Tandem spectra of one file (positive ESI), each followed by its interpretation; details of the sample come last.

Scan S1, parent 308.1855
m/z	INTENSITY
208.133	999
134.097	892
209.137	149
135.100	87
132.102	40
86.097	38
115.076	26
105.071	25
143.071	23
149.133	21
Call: Likely formula C17H25NO4 ([M+H]+, ion C17H26NO4+). Class: Carboxylic acids and derivatives. RT 10.4 min.
Assigned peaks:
- 134.097 = C9H12N+
- 208.133 = C12H18NO2+

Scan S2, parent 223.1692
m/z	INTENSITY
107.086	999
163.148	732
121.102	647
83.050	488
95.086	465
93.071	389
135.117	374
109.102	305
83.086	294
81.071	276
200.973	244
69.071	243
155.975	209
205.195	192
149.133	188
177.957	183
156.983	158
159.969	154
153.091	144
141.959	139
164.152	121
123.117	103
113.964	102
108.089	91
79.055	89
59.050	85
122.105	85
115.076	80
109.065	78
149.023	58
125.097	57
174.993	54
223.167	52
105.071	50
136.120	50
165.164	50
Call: Likely formula C14H22O2 ([M+H]+, ion C14H23O2+). RT 10.6 min.
Assigned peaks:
- 59.050 = C3H7O+
- 69.071 = C5H9+
- 79.055 = C6H7+
- 81.071 = C6H9+
- 83.050 = C5H7O+
- 83.086 = C6H11+
- 93.071 = C7H9+
- 95.086 = C7H11+
- 105.071 = C8H9+
- 107.086 = C8H11+
- 109.065 = C7H9O+
- 109.102 = C8H13+
- 115.076 = C6H11O2+
- 121.102 = C9H13+
- 123.117 = C9H15+
- 125.097 = C8H13O+
- 135.117 = C10H15+
- 149.133 = C11H17+
- 153.091 = C9H13O2+
- 163.148 = C12H19+
- 165.164 = C12H21+
- 223.167 = C14H23O2+ precursor

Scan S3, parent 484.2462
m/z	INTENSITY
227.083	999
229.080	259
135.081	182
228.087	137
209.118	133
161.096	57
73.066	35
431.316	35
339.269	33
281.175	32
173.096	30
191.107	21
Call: Likely formula C25H35ClO6 ([M+NH4]+, ion C25H39ClNO6+). Class: Benzene and substituted derivatives. RT 10.6 min.
Ranked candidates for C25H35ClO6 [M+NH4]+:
- CC(C)(c1ccc(OCC(O)CCl)cc1)c1ccc(OCC(O)COCCCCO)cc1 0.26
- COCC(C)OCC(O)COc1ccc(C(C)(C)c2ccc(OCC(O)CCl)cc2)cc1 (in silico) 0.13
- not listed 0.61
Assigned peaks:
- 135.081 = C9H11O+
- 161.096 = C11H13O+
- 209.118 = C12H17O3+
- 227.083 = C12H16ClO2+

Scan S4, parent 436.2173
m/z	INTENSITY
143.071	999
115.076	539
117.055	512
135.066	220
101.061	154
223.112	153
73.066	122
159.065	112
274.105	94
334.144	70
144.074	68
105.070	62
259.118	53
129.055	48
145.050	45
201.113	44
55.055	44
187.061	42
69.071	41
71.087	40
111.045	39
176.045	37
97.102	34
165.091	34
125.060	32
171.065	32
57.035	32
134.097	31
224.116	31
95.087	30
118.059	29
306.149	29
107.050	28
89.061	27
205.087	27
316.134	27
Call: Likely formula C19H30O10 ([M+NH4]+, ion C19H34NO10+). RT 10.3 min.
Assigned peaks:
- 69.071 = C5H9+
- 73.066 = C4H9O+
- 101.061 = C5H9O2+
- 105.070 = C8H9+
- 115.076 = C6H11O2+
- 117.055 = C5H9O3+
- 129.055 = C6H9O3+
- 135.066 = C5H11O4+
- 145.050 = C6H9O4+
- 159.065 = C7H11O4+
- 187.061 = C8H11O5+
- 201.113 = C10H17O4+
- 223.112 = C16H15O+
- 259.118 = C12H19O6+

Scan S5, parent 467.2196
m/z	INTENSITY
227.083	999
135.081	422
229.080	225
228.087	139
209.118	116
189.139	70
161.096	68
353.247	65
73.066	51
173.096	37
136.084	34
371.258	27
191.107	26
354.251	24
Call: Likely formula C25H35ClO6 ([M+H]+, ion C25H36ClO6+). Class: Benzene and substituted derivatives. RT 10.5 min.
Ranked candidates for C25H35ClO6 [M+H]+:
- CC(C)(c1ccc(OCC(O)CCl)cc1)c1ccc(OCC(O)COCCCCO)cc1 0.16
- CCOCCOCC(O)COc1ccc(C(C)(C)c2ccc(OCC(O)CCl)cc2)cc1 (in silico) 0.03
- COCC(C)OCC(O)COc1ccc(C(C)(C)c2ccc(OCC(O)CCl)cc2)cc1 (in silico) 0.03
- not listed 0.78
Assigned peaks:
- 73.066 = C4H9O+
- 135.081 = C9H11O+
- 161.096 = C11H13O+
- 209.118 = C12H17O3+
- 227.083 = C12H16ClO2+
- 353.247 = C24H33O2+

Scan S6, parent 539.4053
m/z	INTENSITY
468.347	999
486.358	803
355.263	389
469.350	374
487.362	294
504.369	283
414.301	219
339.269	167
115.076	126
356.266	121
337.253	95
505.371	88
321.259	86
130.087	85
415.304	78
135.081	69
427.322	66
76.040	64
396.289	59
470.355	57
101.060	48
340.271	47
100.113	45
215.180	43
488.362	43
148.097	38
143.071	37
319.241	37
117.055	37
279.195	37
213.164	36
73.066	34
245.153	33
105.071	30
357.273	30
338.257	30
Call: Likely formula C30H51NO6 ([M+NH4]+, ion C30H55N2O6+). Class: Steroids and steroid derivatives. RT 10.6 min.
Assigned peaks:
- 76.040 = C2H6NO2+
- 100.113 = C6H14N+
- 101.060 = C5H9O2+
- 115.076 = C6H11O2+
- 130.087 = C6H12NO2+
- 135.081 = C9H11O+
- 215.180 = C16H23+
- 427.322 = C28H43O3+
- 468.347 = C30H46NO3+
- 486.358 = C30H48NO4+
- 504.369 = C30H50NO5+

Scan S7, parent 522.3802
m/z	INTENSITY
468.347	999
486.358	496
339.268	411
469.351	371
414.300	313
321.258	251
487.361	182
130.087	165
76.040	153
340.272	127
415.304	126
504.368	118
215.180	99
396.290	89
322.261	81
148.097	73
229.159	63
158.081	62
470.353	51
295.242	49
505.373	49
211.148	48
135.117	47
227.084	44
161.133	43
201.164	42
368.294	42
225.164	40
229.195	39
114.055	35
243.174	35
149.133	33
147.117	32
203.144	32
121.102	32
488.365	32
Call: Likely formula C30H51NO6 ([M+H]+, ion C30H52NO6+). Class: Steroids and steroid derivatives. RT 10.6 min.
Assigned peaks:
- 76.040 = C2H6NO2+
- 130.087 = C6H12NO2+
- 135.117 = C10H15+
- 148.097 = C6H14NO3+
- 158.081 = C7H12NO3+
- 161.133 = C12H17+
- 201.164 = C15H21+
- 211.148 = C16H19+
- 215.180 = C16H23+
- 225.164 = C17H21+
- 229.159 = C16H21O+
- 468.347 = C30H46NO3+
- 486.358 = C30H48NO4+
- 504.368 = C30H50NO5+

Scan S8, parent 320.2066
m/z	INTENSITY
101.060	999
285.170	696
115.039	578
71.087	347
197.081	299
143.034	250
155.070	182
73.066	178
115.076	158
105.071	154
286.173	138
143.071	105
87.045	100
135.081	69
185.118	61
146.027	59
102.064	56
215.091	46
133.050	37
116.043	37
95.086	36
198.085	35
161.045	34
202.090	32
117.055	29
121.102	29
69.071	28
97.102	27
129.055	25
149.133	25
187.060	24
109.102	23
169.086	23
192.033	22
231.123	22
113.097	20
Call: Likely formula C15H26O6 ([M+NH4]+, ion C15H30NO6+). RT 10.4 min.
Assigned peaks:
- 71.087 = C5H11+
- 73.066 = C4H9O+
- 87.045 = C4H7O2+
- 101.060 = C5H9O2+
- 105.071 = C8H9+
- 115.039 = C5H7O3+
- 115.076 = C6H11O2+
- 135.081 = C9H11O+
- 143.034 = C6H7O4+
- 155.070 = C8H11O3+
- 185.118 = C10H17O3+
- 285.170 = C15H25O5+

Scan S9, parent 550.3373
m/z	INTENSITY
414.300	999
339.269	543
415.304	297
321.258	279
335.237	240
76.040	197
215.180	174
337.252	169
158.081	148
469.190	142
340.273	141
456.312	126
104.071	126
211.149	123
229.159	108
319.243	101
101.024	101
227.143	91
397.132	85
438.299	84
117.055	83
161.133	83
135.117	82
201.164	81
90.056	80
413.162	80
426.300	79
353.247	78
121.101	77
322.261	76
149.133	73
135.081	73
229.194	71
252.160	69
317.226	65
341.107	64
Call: Likely formula C30H47NO8 ([M+H]+, ion C30H48NO8+). Class: Steroids and steroid derivatives. RT 10.4 min.
Ranked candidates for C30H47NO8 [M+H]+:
- CC(CCC(=O)NCC(=O)O)C1CCC2C3CCC4CC(OC(=O)CCC(=O)O)CCC4(C)C3CC(O)C12C (in silico) 0.16
- not listed 0.84
Assigned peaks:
- 76.040 = C2H6NO2+
- 90.056 = C3H8NO2+
- 101.024 = C4H5O3+
- 104.071 = C4H10NO2+
- 117.055 = C5H9O3+
- 121.101 = C9H13+
- 135.081 = C9H11O+
- 135.117 = C10H15+
- 149.133 = C11H17+
- 158.081 = C7H12NO3+
- 161.133 = C12H17+
- 201.164 = C15H21+
- 211.149 = C16H19+
- 215.180 = C16H23+
- 227.143 = C16H19O+
- 229.159 = C16H21O+
- 252.160 = C14H22NO3+
- 321.258 = C24H33+
- 337.252 = C24H33O+
- 339.269 = C24H35O+
- 353.247 = C24H33O2+
- 414.300 = C26H40NO3+
- 426.300 = C27H40NO3+
- 456.312 = C28H42NO4+

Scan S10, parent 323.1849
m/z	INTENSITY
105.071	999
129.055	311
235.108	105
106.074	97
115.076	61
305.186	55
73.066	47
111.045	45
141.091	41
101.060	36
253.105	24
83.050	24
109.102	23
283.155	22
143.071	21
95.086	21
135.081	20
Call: Likely formula C18H26O5 ([M+H]+, ion C18H27O5+). RT 10.4 min.
Assigned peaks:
- 73.066 = C4H9O+
- 105.071 = C8H9+
- 111.045 = C6H7O2+
- 115.076 = C6H11O2+
- 129.055 = C6H9O3+
- 141.091 = C8H13O2+

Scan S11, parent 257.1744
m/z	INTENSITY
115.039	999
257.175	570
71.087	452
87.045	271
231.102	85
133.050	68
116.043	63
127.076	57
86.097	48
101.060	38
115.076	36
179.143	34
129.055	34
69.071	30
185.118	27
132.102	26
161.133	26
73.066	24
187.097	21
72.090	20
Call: The ion is C14H25O4+. RT 10.3 min.
Assigned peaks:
- 71.087 = C5H11+
- 87.045 = C4H7O2+
- 115.039 = C5H7O3+
- 127.076 = C7H11O2+
- 133.050 = C5H9O4+
- 257.175 = C14H25O4+ precursor

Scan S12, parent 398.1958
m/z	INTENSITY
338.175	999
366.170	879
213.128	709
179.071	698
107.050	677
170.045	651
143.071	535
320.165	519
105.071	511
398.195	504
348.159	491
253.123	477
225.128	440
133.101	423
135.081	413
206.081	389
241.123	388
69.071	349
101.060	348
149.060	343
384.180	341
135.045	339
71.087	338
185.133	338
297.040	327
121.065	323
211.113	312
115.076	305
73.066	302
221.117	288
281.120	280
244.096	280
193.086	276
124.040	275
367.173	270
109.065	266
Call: The ion is C23H28NO5+. RT 10.3 min.
Assigned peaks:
- 69.071 = C5H9+
- 71.087 = C5H11+
- 73.066 = C4H9O+
- 101.060 = C5H9O2+
- 105.071 = C8H9+
- 107.050 = C7H7O+
- 109.065 = C7H9O+
- 115.076 = C6H11O2+
- 121.065 = C8H9O+
- 124.040 = C6H6NO2+
- 133.101 = C10H13+
- 135.045 = C8H7O2+
- 135.081 = C9H11O+
- 149.060 = C9H9O2+
- 170.045 = C7H8NO4+
- 179.071 = C10H11O3+
- 185.133 = C14H17+
- 193.086 = C11H13O3+
- 206.081 = C11H12NO3+
- 211.113 = C15H15O+
- 213.128 = C15H17O+
- 225.128 = C16H17O+
- 241.123 = C16H17O2+
- 244.096 = C14H14NO3+
- 253.123 = C17H17O2+
- 281.120 = C21H15N+•
- 320.165 = C21H22NO2+
- 338.175 = C21H24NO3+
- 348.159 = C22H22NO3+
- 366.170 = C22H24NO4+
- 384.180 = C22H26NO5+
- 398.195 = C23H28NO5+ precursor

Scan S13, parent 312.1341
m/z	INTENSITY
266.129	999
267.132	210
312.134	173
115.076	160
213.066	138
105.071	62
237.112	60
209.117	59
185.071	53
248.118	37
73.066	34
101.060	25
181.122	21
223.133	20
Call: Likely formula C17H17N3O3 ([M+H]+, ion C17H18N3O3+). RT 10.6 min.
Ranked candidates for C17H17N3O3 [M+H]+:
- CC(C)C(NC(=O)c1cc2c(cn1)[nH]c1ccccc12)C(=O)O 0.31
- CC(C)C(NC(=O)c1nccc2c1[nH]c1ccccc12)C(=O)O (in silico) 0.09
- not listed 0.60
Assigned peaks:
- 105.071 = C8H9+
- 115.076 = C6H11O2+
- 185.071 = C11H9N2O+
- 213.066 = C12H9N2O2+
- 266.129 = C16H16N3O+
- 312.134 = C17H18N3O3+ precursor

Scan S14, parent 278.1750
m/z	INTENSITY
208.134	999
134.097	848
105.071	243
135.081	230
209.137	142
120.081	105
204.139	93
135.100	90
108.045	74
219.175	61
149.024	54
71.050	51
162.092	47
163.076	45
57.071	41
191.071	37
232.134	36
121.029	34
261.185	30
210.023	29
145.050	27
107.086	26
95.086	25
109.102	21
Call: Likely formula C16H23NO3 ([M+H]+, ion C16H24NO3+). Class: Carboxylic acids and derivatives. RT 10.6 min.
Assigned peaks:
- 57.071 = C4H9+
- 71.050 = C4H7O+
- 105.071 = C8H9+
- 108.045 = C6H6NO+
- 120.081 = C8H10N+
- 134.097 = C9H12N+
- 135.081 = C9H11O+
- 149.024 = C8H5O3+
- 162.092 = C10H12NO+
- 163.076 = C10H11O2+
- 204.139 = C13H18NO+
- 208.134 = C12H18NO2+
- 219.175 = C15H23O+

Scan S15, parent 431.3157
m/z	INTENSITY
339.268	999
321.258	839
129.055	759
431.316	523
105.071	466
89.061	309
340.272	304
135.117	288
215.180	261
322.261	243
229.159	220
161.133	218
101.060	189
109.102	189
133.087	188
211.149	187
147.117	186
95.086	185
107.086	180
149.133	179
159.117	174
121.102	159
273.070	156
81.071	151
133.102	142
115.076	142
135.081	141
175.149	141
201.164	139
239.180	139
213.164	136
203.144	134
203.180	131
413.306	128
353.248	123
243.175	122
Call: The ion is C27H43O4+. Class: Steroids and steroid derivatives. RT 10.5 min.
Assigned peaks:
- 81.071 = C6H9+
- 95.086 = C7H11+
- 101.060 = C5H9O2+
- 105.071 = C8H9+
- 107.086 = C8H11+
- 109.102 = C8H13+
- 115.076 = C6H11O2+
- 121.102 = C9H13+
- 129.055 = C6H9O3+
- 133.102 = C10H13+
- 135.081 = C9H11O+
- 135.117 = C10H15+
- 147.117 = C11H15+
- 149.133 = C11H17+
- 159.117 = C12H15+
- 161.133 = C12H17+
- 175.149 = C13H19+
- 201.164 = C15H21+
- 203.144 = C14H19O+
- 203.180 = C15H23+
- 211.149 = C16H19+
- 213.164 = C16H21+
- 215.180 = C16H23+
- 229.159 = C16H21O+
- 239.180 = C18H23+
- 243.175 = C17H23O+
- 321.258 = C24H33+
- 339.268 = C24H35O+
- 353.248 = C24H33O2+
- 413.306 = C27H41O3+
- 431.316 = C27H43O4+ precursor

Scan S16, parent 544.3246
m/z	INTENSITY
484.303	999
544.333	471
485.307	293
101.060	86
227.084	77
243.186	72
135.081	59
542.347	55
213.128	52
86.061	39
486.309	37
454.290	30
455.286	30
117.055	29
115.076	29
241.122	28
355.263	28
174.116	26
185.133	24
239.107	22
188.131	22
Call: Likely formula C29H47NO7 ([M+Na]+, ion C29H47NNaO7+). Class: Steroids and steroid derivatives. RT 10.8 min.
Assigned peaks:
- 101.060 = C5H9O2+
- 135.081 = C9H11O+
- 213.128 = C15H17O+
- 484.303 = C27H43NNaO5+

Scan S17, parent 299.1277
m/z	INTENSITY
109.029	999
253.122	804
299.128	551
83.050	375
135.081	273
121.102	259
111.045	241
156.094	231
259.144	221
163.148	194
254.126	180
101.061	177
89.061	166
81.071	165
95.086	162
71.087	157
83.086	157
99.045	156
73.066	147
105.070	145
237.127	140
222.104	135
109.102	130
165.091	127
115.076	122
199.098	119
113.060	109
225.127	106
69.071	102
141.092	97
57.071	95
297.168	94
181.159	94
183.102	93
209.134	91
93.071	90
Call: Likely formula C18H18O4 ([M+H]+, ion C18H19O4+). RT 10.6 min.
Assigned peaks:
- 71.087 = C5H11+
- 73.066 = C4H9O+
- 81.071 = C6H9+
- 83.050 = C5H7O+
- 83.086 = C6H11+
- 93.071 = C7H9+
- 95.086 = C7H11+
- 99.045 = C5H7O2+
- 101.061 = C5H9O2+
- 105.070 = C8H9+
- 109.029 = C6H5O2+
- 109.102 = C8H13+
- 111.045 = C6H7O2+
- 113.060 = C6H9O2+
- 115.076 = C6H11O2+
- 121.102 = C9H13+
- 135.081 = C9H11O+
- 141.092 = C8H13O2+
- 156.094 = C12H12+•
- 165.091 = C10H13O2+
- 183.102 = C10H15O3+
- 209.134 = C16H17+
- 222.104 = C16H14O+•
- 225.127 = C16H17O+
- 237.127 = C17H17O+
- 253.122 = C17H17O2+
- 299.128 = C18H19O4+ precursor

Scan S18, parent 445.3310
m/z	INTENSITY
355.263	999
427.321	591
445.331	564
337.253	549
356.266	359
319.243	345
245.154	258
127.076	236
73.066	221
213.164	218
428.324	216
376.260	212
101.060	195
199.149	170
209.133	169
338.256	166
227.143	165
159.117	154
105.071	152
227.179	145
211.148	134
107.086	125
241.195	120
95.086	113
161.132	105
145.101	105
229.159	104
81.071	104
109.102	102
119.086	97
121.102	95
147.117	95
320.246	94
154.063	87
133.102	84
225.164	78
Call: Ion formula probably C28H45O4+. Class: Steroids and steroid derivatives. RT 10.7 min.
Assigned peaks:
- 73.066 = C4H9O+
- 81.071 = C6H9+
- 95.086 = C7H11+
- 101.060 = C5H9O2+
- 105.071 = C8H9+
- 107.086 = C8H11+
- 109.102 = C8H13+
- 119.086 = C9H11+
- 121.102 = C9H13+
- 127.076 = C7H11O2+
- 133.102 = C10H13+
- 145.101 = C11H13+
- 147.117 = C11H15+
- 159.117 = C12H15+
- 161.132 = C12H17+
- 199.149 = C15H19+
- 209.133 = C16H17+
- 211.148 = C16H19+
- 213.164 = C16H21+
- 225.164 = C17H21+
- 227.143 = C16H19O+
- 227.179 = C17H23+
- 229.159 = C16H21O+
- 241.195 = C18H25+
- 245.154 = C16H21O2+
- 355.263 = C24H35O2+
- 427.321 = C28H43O3+
- 445.331 = C28H45O4+ precursor

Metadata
Organism: Fusarium fujikuroi
MS platform: Q Exactive
Study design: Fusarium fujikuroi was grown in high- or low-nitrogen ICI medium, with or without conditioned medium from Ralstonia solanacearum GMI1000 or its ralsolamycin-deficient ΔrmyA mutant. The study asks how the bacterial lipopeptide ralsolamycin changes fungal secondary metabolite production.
Medium: high-nitrogen ICI medium (60 mM NH4NO3)
Material: culture extract
Treatment: unconditioned medium control
Title: Fusarium
Tags: Co-Culture 10% ICI 100% ICI
MassIVE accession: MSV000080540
